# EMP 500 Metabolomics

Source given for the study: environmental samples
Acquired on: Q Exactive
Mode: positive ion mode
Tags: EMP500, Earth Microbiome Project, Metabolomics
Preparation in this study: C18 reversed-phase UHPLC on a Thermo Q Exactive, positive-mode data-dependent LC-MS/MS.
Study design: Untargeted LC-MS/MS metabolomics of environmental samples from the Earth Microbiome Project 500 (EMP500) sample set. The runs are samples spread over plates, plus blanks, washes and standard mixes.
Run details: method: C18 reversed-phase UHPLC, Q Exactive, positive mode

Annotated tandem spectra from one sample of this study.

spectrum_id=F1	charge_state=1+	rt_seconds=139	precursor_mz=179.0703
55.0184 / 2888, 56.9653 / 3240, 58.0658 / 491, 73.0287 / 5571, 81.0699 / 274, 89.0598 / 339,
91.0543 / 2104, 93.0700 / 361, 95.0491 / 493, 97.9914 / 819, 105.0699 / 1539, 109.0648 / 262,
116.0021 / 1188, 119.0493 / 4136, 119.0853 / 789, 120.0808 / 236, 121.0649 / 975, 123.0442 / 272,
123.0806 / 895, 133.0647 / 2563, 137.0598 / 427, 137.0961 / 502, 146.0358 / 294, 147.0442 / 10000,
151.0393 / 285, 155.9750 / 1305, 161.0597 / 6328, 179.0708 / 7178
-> The ion is C10H11O3+.
Peak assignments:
  m/z 55.0184 C3H3O+
  m/z 73.0287 C3H5O2+
  m/z 91.0543 C7H7+
  m/z 95.0491 C6H7O+
  m/z 105.0699 C8H9+
  m/z 119.0493 C8H7O+
  m/z 121.0649 C8H9O+
  m/z 123.0806 C8H11O+
  m/z 133.0647 C9H9O+
  m/z 137.0598 C8H9O2+
  m/z 147.0442 C9H7O2+
  m/z 161.0597 C10H9O2+
  m/z 179.0708 C10H11O3+ precursor

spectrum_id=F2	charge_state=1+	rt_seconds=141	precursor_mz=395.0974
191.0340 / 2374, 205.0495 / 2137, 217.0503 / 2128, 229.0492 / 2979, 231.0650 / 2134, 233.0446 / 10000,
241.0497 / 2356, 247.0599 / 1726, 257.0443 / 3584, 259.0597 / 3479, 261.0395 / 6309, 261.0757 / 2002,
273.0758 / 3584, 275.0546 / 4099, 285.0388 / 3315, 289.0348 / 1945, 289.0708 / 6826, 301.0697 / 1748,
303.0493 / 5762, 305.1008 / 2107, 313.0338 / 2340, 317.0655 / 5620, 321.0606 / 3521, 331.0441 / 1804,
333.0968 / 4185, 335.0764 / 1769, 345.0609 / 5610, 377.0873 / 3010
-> Likely formula C18H18O10 ([M+H]+, ion C18H19O10+).
Peak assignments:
  m/z 191.0340 C10H7O4+
  m/z 205.0495 C11H9O4+
  m/z 217.0503 C12H9O4+
  m/z 229.0492 C13H9O4+
  m/z 231.0650 C13H11O4+
  m/z 233.0446 C12H9O5+
  m/z 241.0497 C14H9O4+
  m/z 247.0599 C13H11O5+
  m/z 257.0443 C14H9O5+
  m/z 259.0597 C14H11O5+
  m/z 261.0395 C13H9O6+
  m/z 261.0757 C14H13O5+
  m/z 273.0758 C15H13O5+
  m/z 275.0546 C14H11O6+
  m/z 285.0388 C15H9O6+
  m/z 289.0348 C14H9O7+
  m/z 289.0708 C15H13O6+
  m/z 301.0697 C16H13O6+
  m/z 303.0493 C15H11O7+
  m/z 305.1008 C16H17O6+
  m/z 313.0338 C16H9O7+
  m/z 317.0655 C16H13O7+
  m/z 321.0606 C15H13O8+
  m/z 331.0441 C16H11O8+
  m/z 333.0968 C17H17O7+
  m/z 335.0764 C16H15O8+
  m/z 345.0609 C17H13O8+
  m/z 377.0873 C18H17O9+

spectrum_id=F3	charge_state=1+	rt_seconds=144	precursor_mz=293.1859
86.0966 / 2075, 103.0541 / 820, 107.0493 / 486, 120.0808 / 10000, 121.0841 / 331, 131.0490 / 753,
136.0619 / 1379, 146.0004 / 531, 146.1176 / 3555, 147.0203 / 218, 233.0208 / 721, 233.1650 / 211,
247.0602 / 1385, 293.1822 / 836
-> Likely formula C16H24N2O3 ([M+H]+, ion C16H25N2O3+). Likely class: Carboxylic acids and derivatives.
Peak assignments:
  m/z 86.0966 C5H12N+
  m/z 103.0541 C8H7+
  m/z 107.0493 C7H7O+
  m/z 120.0808 C8H10N+
  m/z 131.0490 C9H7O+
  m/z 146.1176 C7H16NO2+
Chance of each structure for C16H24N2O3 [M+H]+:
  COC(=O)C(CC(C)C)NC(=O)C(N)Cc1ccccc1: 46%
  COC(=O)C(Cc1ccccc1)NC(=O)C(N)CC(C)C: 7%
  CCC(C)C(NC(=O)C(N)Cc1ccccc1)C(=O)OC (in silico): 3%
  something else: 44%

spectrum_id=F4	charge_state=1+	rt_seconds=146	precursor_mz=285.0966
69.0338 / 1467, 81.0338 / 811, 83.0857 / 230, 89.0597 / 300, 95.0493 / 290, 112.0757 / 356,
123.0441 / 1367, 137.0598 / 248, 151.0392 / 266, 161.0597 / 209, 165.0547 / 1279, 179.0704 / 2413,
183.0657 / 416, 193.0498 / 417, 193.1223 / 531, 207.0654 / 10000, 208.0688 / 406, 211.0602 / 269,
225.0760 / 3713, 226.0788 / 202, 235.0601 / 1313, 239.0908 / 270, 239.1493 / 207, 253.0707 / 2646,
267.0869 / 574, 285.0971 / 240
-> Likely formula C13H16O7 ([M+H]+, ion C13H17O7+).
Peak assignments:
  m/z 69.0338 C4H5O+
  m/z 81.0338 C5H5O+
  m/z 123.0441 C7H7O2+
  m/z 165.0547 C9H9O3+
  m/z 179.0704 C10H11O3+
  m/z 183.0657 C9H11O4+
  m/z 193.0498 C10H9O4+
  m/z 207.0654 C11H11O4+
  m/z 225.0760 C11H13O5+
  m/z 235.0601 C12H11O5+
  m/z 253.0707 C12H13O6+
  m/z 267.0869 C13H15O6+
  m/z 285.0971 C13H17O7+ precursor

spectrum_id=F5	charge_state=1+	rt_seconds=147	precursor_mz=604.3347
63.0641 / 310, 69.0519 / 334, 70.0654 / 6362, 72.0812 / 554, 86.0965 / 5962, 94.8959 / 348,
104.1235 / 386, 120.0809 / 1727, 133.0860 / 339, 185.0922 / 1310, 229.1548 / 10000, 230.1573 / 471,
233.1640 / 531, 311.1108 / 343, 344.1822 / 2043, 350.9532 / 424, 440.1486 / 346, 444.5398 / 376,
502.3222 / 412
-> Likely formula C30H45N5O8 ([M+H]+, ion C30H46N5O8+). Likely class: Polypeptides.
Peak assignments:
  m/z 70.0654 C4H8N+
  m/z 72.0812 C4H10N+
  m/z 86.0965 C5H12N+
  m/z 120.0809 C8H10N+
  m/z 185.0922 C8H13N2O3+
  m/z 229.1548 C11H21N2O3+
  m/z 233.1640 C14H21N2O+
  m/z 344.1822 C15H26N3O6+

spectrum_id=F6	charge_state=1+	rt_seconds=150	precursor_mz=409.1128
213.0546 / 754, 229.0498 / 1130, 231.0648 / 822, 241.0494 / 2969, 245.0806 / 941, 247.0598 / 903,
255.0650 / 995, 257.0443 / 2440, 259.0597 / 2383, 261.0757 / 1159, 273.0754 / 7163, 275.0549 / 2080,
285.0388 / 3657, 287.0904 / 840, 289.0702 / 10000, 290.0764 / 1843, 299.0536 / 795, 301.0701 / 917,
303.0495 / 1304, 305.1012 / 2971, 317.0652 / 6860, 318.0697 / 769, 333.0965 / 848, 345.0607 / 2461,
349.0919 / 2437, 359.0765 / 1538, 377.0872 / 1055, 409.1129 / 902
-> Likely formula C19H20O10 ([M+H]+, ion C19H21O10+).
Peak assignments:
  m/z 213.0546 C13H9O3+
  m/z 229.0498 C13H9O4+
  m/z 231.0648 C13H11O4+
  m/z 241.0494 C14H9O4+
  m/z 245.0806 C14H13O4+
  m/z 247.0598 C13H11O5+
  m/z 255.0650 C15H11O4+
  m/z 257.0443 C14H9O5+
  m/z 259.0597 C14H11O5+
  m/z 261.0757 C14H13O5+
  m/z 273.0754 C15H13O5+
  m/z 275.0549 C14H11O6+
  m/z 287.0904 C16H15O5+
  m/z 289.0702 C15H13O6+
  m/z 299.0536 C16H11O6+
  m/z 301.0701 C16H13O6+
  m/z 303.0495 C15H11O7+
  m/z 305.1012 C16H17O6+
  m/z 317.0652 C16H13O7+
  m/z 333.0965 C17H17O7+
  m/z 345.0607 C17H13O8+
  m/z 349.0919 C17H17O8+
  m/z 359.0765 C18H15O8+
  m/z 377.0872 C18H17O9+
  m/z 409.1129 C19H21O10+ precursor

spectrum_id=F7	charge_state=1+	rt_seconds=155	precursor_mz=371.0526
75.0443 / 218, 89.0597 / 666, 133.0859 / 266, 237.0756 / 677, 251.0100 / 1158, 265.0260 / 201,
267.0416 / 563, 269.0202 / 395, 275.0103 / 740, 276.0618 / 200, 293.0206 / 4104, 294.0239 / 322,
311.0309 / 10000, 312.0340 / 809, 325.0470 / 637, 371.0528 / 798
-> Likely formula C16H15ClO8 ([M+H]+, ion C16H16ClO8+).
Peak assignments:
  m/z 89.0597 C4H9O2+
  m/z 237.0756 C12H13O5+
  m/z 251.0100 C12H8ClO4+
  m/z 267.0416 C13H12ClO4+
  m/z 275.0103 C14H8ClO4+
  m/z 293.0206 C14H10ClO5+
  m/z 311.0309 C14H12ClO6+
  m/z 325.0470 C15H14ClO6+
  m/z 371.0528 C16H16ClO8+ precursor

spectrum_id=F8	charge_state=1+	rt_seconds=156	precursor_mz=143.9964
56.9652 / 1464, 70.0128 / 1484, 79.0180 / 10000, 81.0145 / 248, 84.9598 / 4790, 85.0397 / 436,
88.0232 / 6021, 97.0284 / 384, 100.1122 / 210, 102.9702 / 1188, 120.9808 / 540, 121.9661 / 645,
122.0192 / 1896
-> Unassigned.
